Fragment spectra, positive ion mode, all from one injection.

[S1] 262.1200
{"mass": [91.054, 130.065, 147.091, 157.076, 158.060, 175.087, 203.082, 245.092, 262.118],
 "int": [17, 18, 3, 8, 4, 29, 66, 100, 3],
 "annotation": ["C7H7+ (C6H9N3O3 lost)", "C9H8N+ (C4H8N2O3 lost)", "", "C10H9N2+ (C3H7NO3 lost)", "C10H8NO+ (C3H8N2O2 lost)", "C10H11N2O+ (C3H5NO2 lost)", "C11H11N2O2+ (C2H5NO lost)", "C13H13N2O3+ (NH3 lost)", "precursor"]}
ID: Ion formula C13H16N3O3+; adduct and structure open. tR 4.4 min.

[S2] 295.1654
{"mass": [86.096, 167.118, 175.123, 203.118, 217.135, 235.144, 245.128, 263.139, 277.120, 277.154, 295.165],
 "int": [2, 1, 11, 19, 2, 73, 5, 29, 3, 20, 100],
 "annotation": ["", "", "C11H15N2+ (C4H8O4 lost)", "C12H15N2O+ (C3H8O3 lost)", "", "C13H19N2O2+ (C2H4O2 lost)", "C14H17N2O2+ (CH6O2 lost)", "C14H19N2O3+ (CH4O lost)", "", "C15H21N2O3+ (H2O lost)", "precursor"]}
ID: C15H23N2O4+; most likely C15H22N2O4 as [M+H]+. No structure assigned. tR 4.5 min.

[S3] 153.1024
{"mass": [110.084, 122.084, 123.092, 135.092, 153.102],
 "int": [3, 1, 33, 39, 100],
 "annotation": ["", "", "C7H11N2+ (CH2O lost)", "C8H11N2+ (H2O lost)", "precursor"]}
ID: C8H13N2O+; most likely C8H12N2O as [M+H]+. No structure assigned. tR 4.5 min.
Ranked candidates for C8H12N2O [M+H]+: 2-(3,6-dimethylpyrazin-2-yl)ethanol, Cc1cnc(C)c(CCO)n1 (0.30); 2-(5,6-dimethylpyrazin-2-yl)ethanol, Cc1ncc(CCO)nc1C (0.07); Cc1cnc(CCO)c(C)n1 (in silico) (0.06); not listed (0.57)

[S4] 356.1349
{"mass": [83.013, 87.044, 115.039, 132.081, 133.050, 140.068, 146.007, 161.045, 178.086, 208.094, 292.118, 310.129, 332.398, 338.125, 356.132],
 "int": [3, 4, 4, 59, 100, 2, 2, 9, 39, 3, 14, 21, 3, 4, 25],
 "annotation": ["", "", "", "C9H10N+", "C5H9O4+", "", "", "C6H9O5+ (C10H13NO3 lost)", "C10H12NO2+ (C6H10O6 lost)", "", "C15H18NO5+ (CH2O2 + H2O lost)", "C15H20NO6+ (CH2O2 lost)", "", "C16H20NO7+ (H2O lost)", "precursor"]}
ID: C16H22NO8+; most likely C16H21NO8 as [M+H]+. No structure assigned. tR 4.5 min.
Ranked candidates for C16H21NO8 [M+H]+: O=C(OCC(O)C(O)C(O)C(O)C(=O)O)C1Cc2ccccc2CN1 (in silico) (0.09); O=C(O)C1Cc2ccccc2CN1C(=O)C(O)C(O)C(O)C(O)CO (in silico) (0.09); not listed (0.82)

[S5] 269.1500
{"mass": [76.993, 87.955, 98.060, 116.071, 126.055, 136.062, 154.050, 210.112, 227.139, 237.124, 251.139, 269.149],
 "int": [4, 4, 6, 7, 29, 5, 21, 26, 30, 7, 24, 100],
 "annotation": ["", "", "C5H8NO+ (C8H13NO3 lost)", "C5H10NO2+ (C8H11NO2 lost)", "C6H8NO2+ (C7H13NO2 lost)", "", "C7H8NO3+ (C6H13NO lost)", "C11H16NO3+ (C2H5NO lost)", "C11H19N2O3+ (C2H2O lost)", "C12H17N2O3+ (CH4O lost)", "C13H19N2O3+ (H2O lost)", "precursor"]}
ID: Tentative composition C13H21N2O4+. tR 4.5 min.

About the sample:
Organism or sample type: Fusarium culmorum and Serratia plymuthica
MS platform: Q-Exactive
Preparation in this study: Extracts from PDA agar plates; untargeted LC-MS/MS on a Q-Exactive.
Run details: medium: PDA agar; treatment: co-culture interaction zone
Title: Fusarium - Serratia Interaction
MassIVE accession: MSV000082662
